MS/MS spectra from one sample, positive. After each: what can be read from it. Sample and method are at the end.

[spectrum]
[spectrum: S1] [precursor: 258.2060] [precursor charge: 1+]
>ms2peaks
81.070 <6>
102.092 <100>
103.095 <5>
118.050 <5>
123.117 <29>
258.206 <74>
C14H28NO3+; most likely C14H27NO3 as [M+H]+. No structure assigned. It comes off at 1.7 min.
Chance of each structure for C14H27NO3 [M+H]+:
- CCC(=O)OC1CC(C)(C)N(CCO)C(C)(C)C1 (in silico) 6%
- CCOC(=O)C1CC(C)(C)N(CCO)C(C)(C)C1 6%
- none of these 88%
Annotated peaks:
- 258.206: C14H28NO3+ precursor
- 118.050: C4H8NO3+ (loss of C10H20)
- 102.092: C5H12NO+ (loss of C9H16O2)
- 81.070: C6H9+ (loss of C8H19NO3)

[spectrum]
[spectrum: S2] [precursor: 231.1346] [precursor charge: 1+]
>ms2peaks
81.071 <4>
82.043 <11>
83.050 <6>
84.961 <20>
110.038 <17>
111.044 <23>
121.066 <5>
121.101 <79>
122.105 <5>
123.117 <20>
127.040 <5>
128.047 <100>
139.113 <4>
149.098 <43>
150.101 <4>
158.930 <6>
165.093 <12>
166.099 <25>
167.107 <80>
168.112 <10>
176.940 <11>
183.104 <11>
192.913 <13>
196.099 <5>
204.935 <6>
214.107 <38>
C10H19N2O4+; most likely C10H15NO4 as [M+NH4]+. No structure assigned. It comes off at 3.2 min.
Annotated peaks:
- 214.107: C10H16NO4+ (loss of NH3)
- 139.113: C9H15O+ (loss of CH4N2O3)
- 121.101: C9H13+ (loss of CH6N2O4)
- 121.066: C8H9O+ (loss of C2H10N2O3)
- 111.044: C6H7O2+ (loss of C4H12N2O2)
- 83.050: C5H7O+ (loss of C5H12N2O3)
- 81.071: C6H9+ (loss of C4H10N2O4)

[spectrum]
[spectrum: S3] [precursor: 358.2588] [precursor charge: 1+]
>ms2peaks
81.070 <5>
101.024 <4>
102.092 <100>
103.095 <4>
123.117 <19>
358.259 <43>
Ion formula probably C19H36NO5+. It comes off at 3.1 min.
Chance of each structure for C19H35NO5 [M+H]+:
- CCCCOC(=O)CCC(=O)OC1CC(C)(C)N(CCO)C(C)(C)C1 (in silico) 12%
- none of these 88%
Annotated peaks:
- 358.259: C19H36NO5+ precursor
- 102.092: C5H12NO+
- 101.024: C4H5O3+
- 81.070: C6H9+

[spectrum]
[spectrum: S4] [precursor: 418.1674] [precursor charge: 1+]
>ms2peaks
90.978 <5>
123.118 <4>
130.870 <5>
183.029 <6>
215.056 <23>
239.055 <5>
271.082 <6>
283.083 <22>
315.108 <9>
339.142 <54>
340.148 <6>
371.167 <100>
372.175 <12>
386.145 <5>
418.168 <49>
No annotation. It comes off at 2.8 min.

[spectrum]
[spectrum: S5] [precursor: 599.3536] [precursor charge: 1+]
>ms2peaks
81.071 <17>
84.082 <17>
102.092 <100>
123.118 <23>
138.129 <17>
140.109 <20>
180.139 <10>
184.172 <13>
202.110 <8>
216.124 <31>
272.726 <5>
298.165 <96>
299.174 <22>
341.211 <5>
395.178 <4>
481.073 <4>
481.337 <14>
No confident match or formula. It comes off at 2.8 min.

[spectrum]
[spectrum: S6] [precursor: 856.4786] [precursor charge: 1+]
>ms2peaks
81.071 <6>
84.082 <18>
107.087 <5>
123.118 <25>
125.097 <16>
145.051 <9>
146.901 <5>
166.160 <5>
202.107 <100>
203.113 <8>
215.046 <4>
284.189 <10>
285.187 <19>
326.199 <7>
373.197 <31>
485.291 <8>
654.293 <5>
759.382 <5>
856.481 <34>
No annotation. It comes off at 3.1 min.

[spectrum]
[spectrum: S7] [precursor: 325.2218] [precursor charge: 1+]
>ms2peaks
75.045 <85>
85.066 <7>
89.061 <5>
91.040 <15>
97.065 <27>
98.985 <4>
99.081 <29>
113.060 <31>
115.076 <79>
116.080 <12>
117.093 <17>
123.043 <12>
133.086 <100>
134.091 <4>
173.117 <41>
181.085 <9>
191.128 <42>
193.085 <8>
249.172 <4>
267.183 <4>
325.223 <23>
C15H33O7+; most likely C15H32O7 as [M+H]+. No structure assigned. It comes off at 2.4 min.
Chance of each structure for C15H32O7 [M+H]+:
- CC(O)COCC(COCC(C)OCC(C)O)OCC(C)O 12%
- CC(O)COC(C)COCC(O)COC(C)COC(C)CO 5%
- none of these 83%
Annotated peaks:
- 325.223: C15H33O7+ precursor
- 191.128: C9H19O4+ (loss of C6H14O3)
- 173.117: C9H17O3+ (loss of C6H16O4)
- 133.086: C6H13O3+ (loss of C9H20O4)
- 115.076: C6H11O2+
- 113.060: C6H9O2+
- 99.081: C6H11O+
- 97.065: C6H9O+
- 89.061: C4H9O2+
- 85.066: C5H9O+
- 75.045: C3H7O2+

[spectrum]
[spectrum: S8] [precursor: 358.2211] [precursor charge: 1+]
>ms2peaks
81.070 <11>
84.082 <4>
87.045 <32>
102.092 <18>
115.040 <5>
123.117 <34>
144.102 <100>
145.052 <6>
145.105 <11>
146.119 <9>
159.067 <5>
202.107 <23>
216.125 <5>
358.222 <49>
Composition C18H32NO6+; not identified further. It comes off at 2.2 min.
Annotated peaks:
- 358.222: C18H32NO6+ precursor
- 202.107: C9H16NO4+ (loss of C9H16O2)
- 144.102: C7H14NO2+
- 102.092: C5H12NO+
- 87.045: C4H7O2+
- 84.082: C5H10N+
- 81.070: C6H9+

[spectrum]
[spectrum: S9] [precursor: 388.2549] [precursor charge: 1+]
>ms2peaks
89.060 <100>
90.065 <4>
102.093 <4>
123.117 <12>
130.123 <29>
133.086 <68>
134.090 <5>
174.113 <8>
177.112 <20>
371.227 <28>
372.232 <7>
Composition C16H38NO9+; not identified further. Class: Organooxygen compounds. It comes off at 2.0 min.
Annotated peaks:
- 371.227: C16H35O9+ (loss of NH3)
- 177.112: C8H17O4+
- 174.113: C8H16NO3+
- 133.086: C6H13O3+
- 89.060: C4H9O2+

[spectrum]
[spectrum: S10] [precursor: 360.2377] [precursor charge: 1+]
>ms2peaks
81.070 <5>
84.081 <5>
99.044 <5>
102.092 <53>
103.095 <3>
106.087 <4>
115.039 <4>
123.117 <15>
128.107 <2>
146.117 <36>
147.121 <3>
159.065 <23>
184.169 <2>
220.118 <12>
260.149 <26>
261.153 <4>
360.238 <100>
C18H34NO6+; most likely C18H33NO6 as [M+H]+. No structure assigned. Class: Fatty Acyls. It comes off at 2.0 min.
Chance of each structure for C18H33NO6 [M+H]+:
- COC(=O)CCC(=O)OCCOCCN1C(C)(C)CC(O)CC1(C)C (in silico) 13%
- COC(=O)CCC(=O)OC1CC(C)(C)N(OCC(C)(C)O)C(C)(C)C1 7%
- none of these 80%
Annotated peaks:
- 360.238: C18H34NO6+ precursor
- 260.149: C12H22NO5+ (loss of C6H12O)
- 220.118: C9H18NO5+ (loss of C9H16O)
- 184.169: C11H22NO+ (loss of C7H12O5)
- 159.065: C7H11O4+
- 146.117: C7H16NO2+
- 128.107: C7H14NO+
- 115.039: C5H7O3+
- 106.087: C4H12NO2+
- 102.092: C5H12NO+
- 99.044: C5H7O2+
- 84.081: C5H10N+
- 81.070: C6H9+

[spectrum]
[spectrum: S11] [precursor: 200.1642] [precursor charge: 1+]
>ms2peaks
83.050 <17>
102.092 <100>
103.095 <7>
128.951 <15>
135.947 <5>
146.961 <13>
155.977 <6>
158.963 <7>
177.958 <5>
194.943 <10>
Composition C11H22NO2+; not identified further. It comes off at 1.3 min.
Annotated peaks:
- 83.050: C5H7O+ (loss of C6H15NO)

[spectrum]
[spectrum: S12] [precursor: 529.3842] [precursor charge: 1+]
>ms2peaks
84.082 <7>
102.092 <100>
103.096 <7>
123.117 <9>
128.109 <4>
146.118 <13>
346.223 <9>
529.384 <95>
C28H53N2O7+; most likely C28H52N2O7 as [M+H]+. No structure assigned. It comes off at 1.9 min.
Annotated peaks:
- 529.384: C28H53N2O7+ precursor
- 346.223: C17H32NO6+ (loss of C11H21NO)
- 146.118: C7H16NO2+
- 102.092: C5H12NO+
- 84.082: C5H10N+

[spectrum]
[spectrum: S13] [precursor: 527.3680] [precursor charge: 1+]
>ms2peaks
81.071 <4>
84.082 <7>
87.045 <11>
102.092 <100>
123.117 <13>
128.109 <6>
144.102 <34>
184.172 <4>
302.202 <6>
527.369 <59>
C28H51N2O7+; most likely C28H50N2O7 as [M+H]+. No structure assigned. It comes off at 1.9 min.
Chance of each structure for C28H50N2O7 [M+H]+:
- CC(=O)OCCN1C(C)(C)CC(OC(=O)CCC(=O)OC2CC(C)(C)N(CCO)C(C)(C)C2)CC1(C)C (in silico) 13%
- none of these 87%
Annotated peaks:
- 527.369: C28H51N2O7+ precursor
- 144.102: C7H14NO2+
- 102.092: C5H12NO+
- 87.045: C4H7O2+

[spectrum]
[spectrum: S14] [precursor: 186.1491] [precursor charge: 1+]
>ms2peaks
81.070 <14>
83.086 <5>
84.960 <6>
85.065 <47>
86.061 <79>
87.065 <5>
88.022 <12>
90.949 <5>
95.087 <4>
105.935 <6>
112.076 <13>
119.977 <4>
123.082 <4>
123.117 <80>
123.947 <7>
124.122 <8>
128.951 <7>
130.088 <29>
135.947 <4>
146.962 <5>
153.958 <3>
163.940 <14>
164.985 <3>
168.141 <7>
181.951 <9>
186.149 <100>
Composition C10H20NO2+; not identified further. It comes off at 1.8 min.
Annotated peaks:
- 186.149: C10H20NO2+ precursor
- 112.076: C6H10NO+ (loss of C4H10O)
- 86.061: C4H8NO+ (loss of C6H12O)
- 85.065: C5H9O+ (loss of C5H11NO)
- 83.086: C6H11+ (loss of C4H9NO2)
- 81.070: C6H9+ (loss of C4H11NO2)

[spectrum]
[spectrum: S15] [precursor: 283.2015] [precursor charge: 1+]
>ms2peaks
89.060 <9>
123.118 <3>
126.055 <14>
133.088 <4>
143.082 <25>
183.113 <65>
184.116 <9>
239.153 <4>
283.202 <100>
C15H27N2O3+; most likely C15H26N2O3 as [M+H]+. No structure assigned. It comes off at 0.6 min.
Chance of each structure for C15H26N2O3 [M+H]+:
- CC1(C)CC(O)CC(C)(C)N1CCN1C(=O)CCC1=O (in silico) 14%
- none of these 86%
Annotated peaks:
- 283.202: C15H27N2O3+ precursor
- 183.113: C9H15N2O2+ (loss of C6H12O)
- 143.082: C6H11N2O2+ (loss of C9H16O)
- 126.055: C6H8NO2+ (loss of C9H19NO)

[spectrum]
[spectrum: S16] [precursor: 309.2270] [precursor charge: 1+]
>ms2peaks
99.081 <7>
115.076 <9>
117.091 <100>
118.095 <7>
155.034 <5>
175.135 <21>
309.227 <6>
C15H33O6+; most likely C15H32O6 as [M+H]+. No structure assigned. Class: Organooxygen compounds. It comes off at 2.9 min.
Chance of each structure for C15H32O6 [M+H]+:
- PPG (5), CC(O)COC(C)COC(C)COC(C)COC(C)CO 29%
- OCCCOCCCOCCCOCCCOCCCO 6%
- CC(O)COCC(C)OC(C)COCC(C)OC(C)CO 4%
- none of these 61%
Annotated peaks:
- 309.227: C15H33O6+ precursor
- 117.091: C6H13O2+ (loss of C9H20O4)
- 115.076: C6H11O2+ (loss of C9H22O4)
- 99.081: C6H11O+

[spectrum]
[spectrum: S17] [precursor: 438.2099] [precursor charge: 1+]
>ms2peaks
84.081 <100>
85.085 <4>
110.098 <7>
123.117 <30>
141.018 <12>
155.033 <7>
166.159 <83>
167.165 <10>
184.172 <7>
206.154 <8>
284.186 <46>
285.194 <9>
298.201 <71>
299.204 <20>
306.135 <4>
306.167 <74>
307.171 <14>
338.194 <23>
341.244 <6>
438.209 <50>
C20H33NNaO8+; most likely C20H33NO8 as [M+Na]+. No structure assigned. It comes off at 2.2 min.
Annotated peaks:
- 438.209: C20H33NNaO8+ precursor
- 338.194: C16H29NNaO5+ (loss of C4H4O3)
- 298.201: C16H28NO4+ (loss of C4H5NaO4)
- 284.186: C15H26NO4+ (loss of C5H7NaO4)
- 206.154: C13H20NO+
- 166.159: C11H20N+
- 110.098: C7H12N+
- 84.081: C5H10N+

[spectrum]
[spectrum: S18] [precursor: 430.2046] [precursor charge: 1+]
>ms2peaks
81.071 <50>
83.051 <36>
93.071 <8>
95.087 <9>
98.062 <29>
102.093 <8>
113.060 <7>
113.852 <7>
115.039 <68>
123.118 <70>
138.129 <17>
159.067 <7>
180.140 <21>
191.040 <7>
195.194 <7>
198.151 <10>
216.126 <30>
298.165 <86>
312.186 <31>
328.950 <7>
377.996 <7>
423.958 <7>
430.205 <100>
Composition C18H33NNaO9+; not identified further. This ion alone may not settle the call. It comes off at 3.4 min.
Annotated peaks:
- 430.205: C18H33NNaO9+ precursor
- 298.165: C15H24NO5+ (loss of C3H9NaO4)
- 138.129: C9H16N+
- 115.039: C5H7O3+
- 113.060: C6H9O2+
- 95.087: C7H11+
- 93.071: C7H9+
- 81.071: C6H9+

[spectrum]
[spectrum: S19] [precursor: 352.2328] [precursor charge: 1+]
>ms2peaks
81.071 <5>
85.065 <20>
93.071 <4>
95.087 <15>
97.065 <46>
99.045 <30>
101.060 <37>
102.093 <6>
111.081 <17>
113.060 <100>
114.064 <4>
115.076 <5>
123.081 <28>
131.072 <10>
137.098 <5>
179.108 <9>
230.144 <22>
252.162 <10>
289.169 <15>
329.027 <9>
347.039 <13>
C16H34NO7+; most likely C16H30O7 as [M+NH4]+. No structure assigned. It comes off at 2.8 min.
Annotated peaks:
- 123.081: C8H11O+
- 115.076: C6H11O2+
- 113.060: C6H9O2+
- 111.081: C7H11O+
- 101.060: C5H9O2+
- 99.045: C5H7O2+
- 97.065: C6H9O+
- 93.071: C7H9+
- 85.065: C5H9O+
- 81.071: C6H9+

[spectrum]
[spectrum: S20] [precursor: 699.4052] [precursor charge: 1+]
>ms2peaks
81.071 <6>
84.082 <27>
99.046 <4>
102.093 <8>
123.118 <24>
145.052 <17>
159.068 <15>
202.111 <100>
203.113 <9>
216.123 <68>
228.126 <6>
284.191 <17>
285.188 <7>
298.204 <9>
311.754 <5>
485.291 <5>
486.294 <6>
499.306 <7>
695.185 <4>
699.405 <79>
Unassigned. It comes off at 2.5 min.

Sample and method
Listed for the study as a whole: Homo sapiens, environmental samples
Instrument: Orbitrap (Q-Exactive)
Study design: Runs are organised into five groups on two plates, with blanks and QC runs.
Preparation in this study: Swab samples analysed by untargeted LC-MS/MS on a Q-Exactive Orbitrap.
This injection: material: swab
Accession: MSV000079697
